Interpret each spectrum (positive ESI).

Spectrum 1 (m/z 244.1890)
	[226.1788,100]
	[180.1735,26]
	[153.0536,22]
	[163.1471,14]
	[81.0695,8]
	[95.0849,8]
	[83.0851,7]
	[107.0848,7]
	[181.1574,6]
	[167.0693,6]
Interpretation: C13H26NO3+; most likely C13H25NO3 as [M+H]+. No structure assigned. Class: Fatty Acyls. tR 428 s.
Fragment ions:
- 81.0695 = C6H9+
- 83.0851 = C6H11+
- 95.0849 = C7H11+
- 107.0848 = C8H11+
- 163.1471 = C12H19+
- 180.1735 = C12H22N+
- 181.1574 = C12H21O+
- 226.1788 = C13H24NO2+
Ranked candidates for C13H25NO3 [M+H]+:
- 13-amino-13-oxotridecanoic acid, NC(=O)CCCCCCCCCCCC(=O)O (in silico): 0.21
- something else: 0.79

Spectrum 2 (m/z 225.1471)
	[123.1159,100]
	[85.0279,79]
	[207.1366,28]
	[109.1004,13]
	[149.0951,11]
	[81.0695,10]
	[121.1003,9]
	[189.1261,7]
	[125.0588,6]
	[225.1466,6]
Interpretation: The ion is C13H21O3+. tR 434 s.
Fragment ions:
- 81.0695 = C6H9+
- 85.0279 = C4H5O2+
- 109.1004 = C8H13+
- 121.1003 = C9H13+
- 123.1159 = C9H15+
- 125.0588 = C7H9O2+
- 149.0951 = C10H13O+
- 189.1261 = C13H17O+
- 207.1366 = C13H19O2+
- 225.1466 = C13H21O3+ (precursor)

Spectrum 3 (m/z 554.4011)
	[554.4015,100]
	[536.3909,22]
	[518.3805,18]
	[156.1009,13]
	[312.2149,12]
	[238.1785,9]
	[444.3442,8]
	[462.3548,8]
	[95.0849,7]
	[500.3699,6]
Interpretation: The ion is C31H56NO7+. tR 437 s.
Fragment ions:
- 95.0849 = C7H11+
- 156.1009 = C8H14NO2+
- 238.1785 = C14H24NO2+
- 312.2149 = C17H30NO4+
- 444.3442 = C28H46NO3+
- 462.3548 = C28H48NO4+
- 500.3699 = C31H50NO4+
- 518.3805 = C31H52NO5+
- 536.3909 = C31H54NO6+
- 554.4015 = C31H56NO7+ (precursor)

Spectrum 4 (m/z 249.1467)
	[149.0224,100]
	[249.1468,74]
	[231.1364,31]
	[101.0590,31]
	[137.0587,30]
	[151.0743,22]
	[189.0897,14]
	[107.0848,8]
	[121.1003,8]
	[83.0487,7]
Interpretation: The ion is C15H21O3+. tR 448 s.
Fragment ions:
- 83.0487 = C5H7O+
- 101.0590 = C5H9O2+
- 107.0848 = C8H11+
- 121.1003 = C9H13+
- 137.0587 = C8H9O2+
- 149.0224 = C8H5O3+
- 151.0743 = C9H11O2+
- 189.0897 = C12H13O2+
- 231.1364 = C15H19O2+
- 249.1468 = C15H21O3+ (precursor)

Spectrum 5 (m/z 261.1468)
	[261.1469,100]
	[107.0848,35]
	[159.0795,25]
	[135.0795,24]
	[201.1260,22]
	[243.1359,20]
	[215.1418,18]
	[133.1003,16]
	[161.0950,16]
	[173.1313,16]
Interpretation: The ion is C16H21O3+. tR 465 s.
Fragment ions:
- 107.0848 = C8H11+
- 133.1003 = C10H13+
- 135.0795 = C9H11O+
- 159.0795 = C11H11O+
- 161.0950 = C11H13O+
- 173.1313 = C13H17+
- 201.1260 = C14H17O+
- 215.1418 = C15H19O+
- 243.1359 = C16H19O2+
- 261.1469 = C16H21O3+ (precursor)

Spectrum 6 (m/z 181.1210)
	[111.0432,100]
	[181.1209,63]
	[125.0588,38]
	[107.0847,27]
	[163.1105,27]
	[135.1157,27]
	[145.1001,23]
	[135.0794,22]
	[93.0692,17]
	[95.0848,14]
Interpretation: The ion is C11H17O2+. tR 467 s.
Fragment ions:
- 93.0692 = C7H9+
- 95.0848 = C7H11+
- 107.0847 = C8H11+
- 111.0432 = C6H7O2+
- 125.0588 = C7H9O2+
- 135.0794 = C9H11O+
- 135.1157 = C10H15+
- 145.1001 = C11H13+
- 163.1105 = C11H15O+
- 181.1209 = C11H17O2+ (precursor)

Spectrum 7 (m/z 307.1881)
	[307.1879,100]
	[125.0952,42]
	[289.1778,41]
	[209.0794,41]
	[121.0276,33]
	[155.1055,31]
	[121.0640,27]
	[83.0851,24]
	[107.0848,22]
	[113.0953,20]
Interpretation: The ion is C18H27O4+. tR 477 s.
Fragment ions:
- 83.0851 = C6H11+
- 107.0848 = C8H11+
- 113.0953 = C7H13O+
- 121.0276 = C7H5O2+
- 121.0640 = C8H9O+
- 125.0952 = C8H13O+
- 155.1055 = C9H15O2+
- 209.0794 = C11H13O4+
- 289.1778 = C18H25O3+
- 307.1879 = C18H27O4+ (precursor)

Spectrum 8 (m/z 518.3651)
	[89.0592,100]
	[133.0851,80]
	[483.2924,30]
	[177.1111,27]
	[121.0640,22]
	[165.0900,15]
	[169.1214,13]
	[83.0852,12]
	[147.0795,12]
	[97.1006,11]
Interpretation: C27H52NO8+; most likely C27H48O8 as [M+NH4]+. No structure assigned. tR 483 s.
Fragment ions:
- 83.0852 = C6H11+
- 97.1006 = C7H13+
- 121.0640 = C8H9O+
- 147.0795 = C10H11O+
- 165.0900 = C10H13O2+
- 169.1214 = C10H17O2+

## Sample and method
Source given for the study: environmental samples
Instrument: Q Exactive
Preparation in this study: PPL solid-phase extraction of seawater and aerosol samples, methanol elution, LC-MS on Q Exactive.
This injection: time: bloom 3; material: seawater dissolved organic matter; extract: PPL solid-phase extraction, methanol elution
Study: IIN - MART2018 Sea Spray Aerosol
MassIVE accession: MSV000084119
